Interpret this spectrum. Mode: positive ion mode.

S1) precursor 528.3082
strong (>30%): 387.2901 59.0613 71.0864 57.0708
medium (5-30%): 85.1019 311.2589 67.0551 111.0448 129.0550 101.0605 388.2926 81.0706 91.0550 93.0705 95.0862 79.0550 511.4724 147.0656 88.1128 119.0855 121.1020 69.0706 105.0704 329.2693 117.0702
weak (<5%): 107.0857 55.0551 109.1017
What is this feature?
Fragments are those of a lysophosphatidylethanolamine. Mass fits LPE 22:5, C27H46NO7P, as [M+H]+. RT = 195 s.
Peak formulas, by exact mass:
m/z 387.2901 C25H39O3+
m/z 329.2693 C19H37O4+
m/z 311.2589 C19H35O3+
m/z 147.0656 C6H11O4+
m/z 129.0550 C6H9O3+
m/z 121.1020 C9H13+
m/z 119.0855 C9H11+
m/z 117.0702 C9H9+
m/z 111.0448 C6H7O2+
m/z 109.1017 C8H13+
m/z 107.0857 C8H11+
m/z 105.0704 C8H9+
m/z 101.0605 C5H9O2+
m/z 95.0862 C7H11+
m/z 93.0705 C7H9+
m/z 91.0550 C7H7+
m/z 88.1128 C5H14N+
m/z 85.1019 C6H13+
m/z 81.0706 C6H9+
m/z 79.0550 C6H7+
m/z 71.0864 C5H11+
m/z 69.0706 C5H9+
m/z 67.0551 C5H7+
m/z 57.0708 C4H9+
m/z 55.0551 C4H7+

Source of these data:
Organism or sample type: Homo sapiens
Instrument: Q-Exactive
Preparation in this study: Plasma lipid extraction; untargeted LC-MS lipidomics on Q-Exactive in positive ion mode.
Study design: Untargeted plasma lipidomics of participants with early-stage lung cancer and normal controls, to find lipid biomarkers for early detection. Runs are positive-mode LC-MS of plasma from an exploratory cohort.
Material: plasma
Method: positive mode LC-MS, Q-Exactive
Clinical group: normal control
Project: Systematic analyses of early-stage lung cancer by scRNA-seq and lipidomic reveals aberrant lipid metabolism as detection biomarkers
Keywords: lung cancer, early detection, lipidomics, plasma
